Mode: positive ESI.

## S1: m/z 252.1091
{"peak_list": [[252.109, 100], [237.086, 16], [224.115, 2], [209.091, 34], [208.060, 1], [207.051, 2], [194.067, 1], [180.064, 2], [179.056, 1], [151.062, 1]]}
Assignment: Tentative composition C10H14N5O3+. Estimated probability 0.69. Retention time: 6.0 min.
Peak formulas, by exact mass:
  207.051: C8H7N4O3+ (C2H7N lost)
  209.091: C8H11N5O2+•
  224.115: C9H14N5O2+ (CO lost)
  237.086: C9H11N5O3+•
  252.109: precursor

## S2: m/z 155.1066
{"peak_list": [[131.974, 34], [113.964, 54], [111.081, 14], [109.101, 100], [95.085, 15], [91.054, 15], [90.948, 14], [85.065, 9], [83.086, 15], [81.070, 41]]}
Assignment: Ion C9H15O2+, likely [M+H]+ of C9H14O2; structure open. Estimated probability 0.91. Retention time: 5.8 min.
Peak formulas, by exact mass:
  81.070: C6H9+ (C3H6O2 lost)
  83.086: C6H11+ (C3H4O2 lost)
  85.065: C5H9O+ (C4H6O lost)
  91.054: C7H7+ (C2H8O2 lost)
  95.085: C7H11+ (C2H4O2 lost)
  109.101: C8H13+ (CH2O2 lost)
  111.081: C7H11O+ (C2H4O lost)

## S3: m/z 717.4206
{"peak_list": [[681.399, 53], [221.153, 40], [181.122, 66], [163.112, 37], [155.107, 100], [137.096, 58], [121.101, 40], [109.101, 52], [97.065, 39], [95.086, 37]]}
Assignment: Ion formula C40H61O11+; adduct and structure open. Estimated probability 0.97. Retention time: 5.7 min.
Peak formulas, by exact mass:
  95.086: C7H11+
  97.065: C6H9O+
  109.101: C8H13+
  121.101: C9H13+
  137.096: C9H13O+
  155.107: C9H15O2+
  163.112: C11H15O+
  181.122: C11H17O2+
  221.153: C14H21O2+
  681.399: C40H57O9+ (2 H2O lost)

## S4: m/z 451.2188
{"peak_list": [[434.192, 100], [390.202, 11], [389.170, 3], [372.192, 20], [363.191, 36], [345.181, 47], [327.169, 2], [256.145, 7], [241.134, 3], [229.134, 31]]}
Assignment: Tentative composition C21H31N4O7+. Estimated probability 0.55. Retention time: 5.1 min.
Peak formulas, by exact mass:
  229.134: C14H17N2O+
  256.145: C15H18N3O+ (C6H13NO6 lost)
  345.181: C19H25N2O4+ (C2H6N2O3 lost)
  363.191: C19H27N2O5+ (C2H4N2O2 lost)
  372.192: C20H26N3O4+ (CH5NO3 lost)
  390.202: C20H28N3O5+ (CH3NO2 lost)
  434.192: C21H28N3O7+ (NH3 lost)

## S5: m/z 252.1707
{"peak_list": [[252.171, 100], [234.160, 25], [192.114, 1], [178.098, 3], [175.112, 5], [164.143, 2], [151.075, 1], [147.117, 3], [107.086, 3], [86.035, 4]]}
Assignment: Ion C13H22N3O2+, likely [M+H]+ of C13H21N3O2; structure open. Estimated probability 0.98. Retention time: 5.0 min.
Peak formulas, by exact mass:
  107.086: C8H11+ (C5H11N3O2 lost)
  147.117: C11H15+ (C2H7N3O2 lost)
  151.075: C9H11O2+ (C4H11N3 lost)
  164.143: C11H18N+ (C2H4N2O2 lost)
  175.112: C12H15O+ (CH7N3O lost)
  178.098: C9H12N3O+ (C4H10O lost)
  234.160: C13H20N3O+ (H2O lost)
  252.171: precursor

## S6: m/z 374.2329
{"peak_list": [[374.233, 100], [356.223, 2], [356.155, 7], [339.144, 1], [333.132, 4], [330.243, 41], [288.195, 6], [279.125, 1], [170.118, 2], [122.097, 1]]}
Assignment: Best formula C22H31NO4 as [M+H]+; not identified further. Retention time: 5.3 min.
Peak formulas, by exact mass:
  170.118: C9H16NO2+
  288.195: C18H26NO2+ (C4H6O2 lost)
  330.243: C21H32NO2+ (CO2 lost)
  356.223: C22H30NO3+ (H2O lost)
  374.233: precursor

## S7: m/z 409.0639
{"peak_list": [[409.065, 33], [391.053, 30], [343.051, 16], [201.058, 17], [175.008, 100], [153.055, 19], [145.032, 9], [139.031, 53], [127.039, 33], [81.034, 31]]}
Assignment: Formula C14H10F2N8O3S ([M+H]+), rings plus double bonds: 13. No structure assigned. Retention time: 5.3 min.
Peak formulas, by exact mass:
  201.058: C7H7F2N4O+
  391.053: C14H9F2N8O2S+ (H2O lost)
  409.065: precursor

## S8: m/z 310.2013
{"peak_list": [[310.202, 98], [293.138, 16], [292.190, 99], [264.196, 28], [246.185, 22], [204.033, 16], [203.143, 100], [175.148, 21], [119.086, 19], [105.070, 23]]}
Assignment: Ion formula C17H28NO4+; adduct and structure open. Estimated probability 0.97. Retention time: 5.6 min.
Peak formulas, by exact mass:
  105.070: C8H9+
  119.086: C9H11+ (C8H17NO4 lost)
  175.148: C13H19+ (C4H9NO4 lost)
  203.143: C14H19O+ (C3H9NO3 lost)
  246.185: C16H24NO+ (CH2O2 + H2O lost)
  264.196: C16H26NO2+ (CH2O2 lost)
  292.190: C17H26NO3+ (H2O lost)
  310.202: precursor

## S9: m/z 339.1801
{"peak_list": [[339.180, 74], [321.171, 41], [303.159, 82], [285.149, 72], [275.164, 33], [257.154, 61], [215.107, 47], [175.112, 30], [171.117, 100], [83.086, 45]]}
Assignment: Ion C18H27O6+, likely [M+H]+ of C18H26O6; structure open. Estimated probability 0.94. Retention time: 6.2 min.
Peak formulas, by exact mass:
  83.086: C6H11+
  171.117: C13H15+ (C5H12O6 lost)
  175.112: C12H15O+ (C6H12O5 lost)
  257.154: C17H21O2+ (CH6O4 lost)
  275.164: C17H23O3+ (CH2O2 + H2O lost)
  285.149: C18H21O3+ (3 H2O lost)
  303.159: C18H23O4+ (2 H2O lost)
  321.171: C18H25O5+ (H2O lost)
  339.180: precursor

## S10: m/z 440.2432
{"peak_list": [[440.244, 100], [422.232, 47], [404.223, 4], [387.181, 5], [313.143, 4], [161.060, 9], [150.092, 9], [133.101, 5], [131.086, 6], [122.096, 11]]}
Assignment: Ion formula C26H34NO5+; adduct and structure open. Estimated probability 1.00. Retention time: 5.8 min.
Peak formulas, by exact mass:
  122.096: C8H12N+
  131.086: C10H11+
  133.101: C10H13+
  150.092: C9H12NO+
  161.060: C10H9O2+
  313.143: C19H21O4+ (C7H13NO lost)
  404.223: C26H30NO3+ (2 H2O lost)
  422.232: C26H32NO4+ (H2O lost)
  440.244: precursor

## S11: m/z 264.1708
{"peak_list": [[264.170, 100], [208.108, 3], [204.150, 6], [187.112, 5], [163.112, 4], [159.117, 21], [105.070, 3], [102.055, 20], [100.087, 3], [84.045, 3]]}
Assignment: Ion formula C14H22N3O2+; adduct and structure open. Another ion of the same compound would help confirm this. Estimated probability 0.92. Retention time: 5.1 min.
Peak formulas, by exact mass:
  84.045: C4H6NO+ (C10H16N2O lost)
  100.087: C4H10N3+ (C10H12O2 lost)
  102.055: C4H8NO2+ (C10H14N2 lost)
  105.070: C8H9+ (C6H13N3O2 lost)
  159.117: C12H15+ (C2H7N3O2 lost)
  163.112: C11H15O+ (C3H7N3O lost)
  187.112: C13H15O+ (CH7N3O lost)
  204.150: C12H18N3+ (C2H4O2 lost)
  208.108: C10H14N3O2+ (C4H8 lost)
  264.170: precursor

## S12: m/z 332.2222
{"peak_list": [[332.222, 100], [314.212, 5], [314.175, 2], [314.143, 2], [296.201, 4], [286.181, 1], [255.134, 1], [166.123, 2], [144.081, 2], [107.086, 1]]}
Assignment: Ion formula C20H30NO3+; adduct and structure open. Estimated probability 0.94. Retention time: 5.1 min.
Peak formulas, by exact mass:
  107.086: C8H11+
  144.081: C10H10N+ (C10H20O3 lost)
  166.123: C10H16NO+ (C10H14O2 lost)
  286.181: C18H24NO2+ (C2H6O lost)
  296.201: C20H26NO+ (2 H2O lost)
  314.212: C20H28NO2+ (H2O lost)
  332.222: precursor

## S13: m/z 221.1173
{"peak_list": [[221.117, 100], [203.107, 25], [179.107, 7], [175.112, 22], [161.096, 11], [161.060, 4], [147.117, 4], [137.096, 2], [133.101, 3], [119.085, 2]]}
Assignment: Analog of Terrecyclic Acid (C=C1C(=O)CC2C3CCC(C(=O)O)C12CC3(C)C); mass difference -28.0313, -C2H4. Ion C13H17O3+, neutral C13H16O3. The scaffold is a hypothesis. Retention time: 5.8 min.
Peak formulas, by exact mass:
  119.085: C9H11+ (C4H6O3 lost)
  133.101: C10H13+ (C3H4O3 lost)
  147.117: C11H15+ (C2H2O3 lost)
  161.096: C11H13O+ (C2H4O2 lost)
  175.112: C12H15O+ (CH2O2 lost)
  179.107: C11H15O2+ (C2H2O lost)
  203.107: C13H15O2+ (H2O lost)
  221.117: precursor

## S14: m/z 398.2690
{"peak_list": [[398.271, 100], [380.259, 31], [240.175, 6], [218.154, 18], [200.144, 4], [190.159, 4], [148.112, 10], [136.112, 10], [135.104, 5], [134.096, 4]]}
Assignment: Tentative composition C25H36NO3+. Estimated probability 0.88. Retention time: 5.1 min.
Peak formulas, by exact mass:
  134.096: C9H12N+
  135.104: C9H13N+•
  136.112: C9H14N+
  148.112: C10H14N+
  190.159: C13H20N+
  200.144: C14H18N+ (C11H18O3 lost)
  218.154: C14H20NO+ (C11H16O2 lost)
  240.175: C17H22N+ (C8H14O3 lost)
  380.259: C25H34NO2+ (H2O lost)
  398.271: precursor

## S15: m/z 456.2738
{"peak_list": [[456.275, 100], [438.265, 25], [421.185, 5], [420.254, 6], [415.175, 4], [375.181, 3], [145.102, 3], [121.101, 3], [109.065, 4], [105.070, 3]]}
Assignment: Tentative composition C27H38NO5+. Estimated probability 0.88. Retention time: 6.2 min.
Peak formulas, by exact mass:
  105.070: C8H9+
  109.065: C7H9O+
  121.101: C9H13+
  145.102: C11H13+
  420.254: C27H34NO3+ (2 H2O lost)
  438.265: C27H36NO4+ (H2O lost)
  456.275: precursor

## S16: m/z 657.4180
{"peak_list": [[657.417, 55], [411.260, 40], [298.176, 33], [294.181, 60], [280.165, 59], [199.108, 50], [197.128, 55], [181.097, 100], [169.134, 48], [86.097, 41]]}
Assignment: Ion C31H57N6O9+, likely [M+H]+ of C31H56N6O9; structure open. Estimated probability 0.96. Retention time: 5.7 min.
Peak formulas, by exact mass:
  86.097: C5H12N+
  169.134: C9H17N2O+
  181.097: C9H13N2O2+
  197.128: C10H17N2O2+
  199.108: C9H15N2O3+
  280.165: C14H22N3O3+
  294.181: C15H24N3O3+
  298.176: C14H24N3O4+
  657.417: precursor

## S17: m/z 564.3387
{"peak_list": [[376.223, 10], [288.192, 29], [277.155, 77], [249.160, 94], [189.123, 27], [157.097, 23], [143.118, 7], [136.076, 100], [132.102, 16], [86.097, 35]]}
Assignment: Ion C28H46N5O7+, likely [M+H]+ of C28H45N5O7; structure open. Estimated probability 0.99. Retention time: 5.4 min.
Peak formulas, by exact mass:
  86.097: C5H12N+
  132.102: C6H14NO2+
  136.076: C8H10NO+
  143.118: C7H15N2O+
  157.097: C7H13N2O2+
  189.123: C8H17N2O3+
  249.160: C14H21N2O2+
  277.155: C15H21N2O3+
  288.192: C13H26N3O4+
  376.223: C20H30N3O4+ (C8H16N2O3 lost)

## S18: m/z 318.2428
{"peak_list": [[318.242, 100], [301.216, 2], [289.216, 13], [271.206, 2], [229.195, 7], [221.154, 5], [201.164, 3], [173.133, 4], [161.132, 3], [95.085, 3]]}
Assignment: Ion C20H32NO2+, likely [M+H]+ of C20H31NO2; structure open. Estimated probability 0.78. Retention time: 5.4 min.
Peak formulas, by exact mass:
  95.085: C7H11+
  161.132: C12H17+ (C8H15NO2 lost)
  173.133: C13H17+ (C7H15NO2 lost)
  201.164: C15H21+ (C5H11NO2 lost)
  221.154: C14H21O2+ (C6H11N lost)
  229.195: C17H25+ (C3H7NO2 lost)
  271.206: C19H27O+ (CH5NO lost)
  289.216: C19H29O2+ (CH3N lost)
  301.216: C20H29O2+ (NH3 lost)
  318.242: precursor

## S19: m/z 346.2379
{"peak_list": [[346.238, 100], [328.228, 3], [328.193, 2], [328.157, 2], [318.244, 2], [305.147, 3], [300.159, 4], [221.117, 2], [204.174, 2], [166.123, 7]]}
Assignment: Ion formula C21H32NO3+; adduct and structure open. Estimated probability 0.97. Retention time: 5.1 min.
Peak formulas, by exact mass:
  166.123: C10H16NO+ (C11H16O2 lost)
  204.174: C14H22N+ (C7H10O3 lost)
  221.117: C13H17O3+ (C8H15N lost)
  328.228: C21H30NO2+ (H2O lost)
  346.238: precursor
Structure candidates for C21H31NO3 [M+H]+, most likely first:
  CC12CCC3C(CC4(O)C5CCN4CCC35C)C1CC1OC(=O)CC12: 15%
  Samandaridine, CC12CCC3C(CCC4CC5NCC(O5)C43C)C1CC1OC(=O)CC12: 14%
  CC12CCC3C(CCC4CC5NCC(O5)C43C)C1C1OC(=O)CC1C2: 7%
  none of these: 64%

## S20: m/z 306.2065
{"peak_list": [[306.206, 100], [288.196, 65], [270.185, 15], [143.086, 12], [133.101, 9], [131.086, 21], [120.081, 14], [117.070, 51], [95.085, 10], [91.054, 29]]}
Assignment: Tentative composition C18H28NO3+. Estimated probability 0.61. Retention time: 5.6 min.
Peak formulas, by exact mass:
  91.054: C7H7+
  95.085: C7H11+
  117.070: C9H9+ (C9H19NO3 lost)
  120.081: C8H10N+ (C10H18O3 lost)
  131.086: C10H11+ (C8H17NO3 lost)
  133.101: C10H13+ (C8H15NO3 lost)
  143.086: C11H11+ (C7H17NO3 lost)
  270.185: C18H24NO+ (2 H2O lost)
  288.196: C18H26NO2+ (H2O lost)
  306.206: precursor

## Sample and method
Source given for the study: environmental samples
MS platform: Q Exactive
Preparation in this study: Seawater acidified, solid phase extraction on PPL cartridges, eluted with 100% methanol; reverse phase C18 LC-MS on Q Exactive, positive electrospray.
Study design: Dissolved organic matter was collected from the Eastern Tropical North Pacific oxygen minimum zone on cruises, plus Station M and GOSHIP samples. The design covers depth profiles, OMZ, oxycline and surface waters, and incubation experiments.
Run details: material: dissolved organic matter from seawater (PPL extract); extract: solid phase extraction (PPL), methanol; setting: oxycline; method: C18 reverse phase, Q Exactive, positive ESI
Dataset: Lab ETNP 2017 and 2018
MassIVE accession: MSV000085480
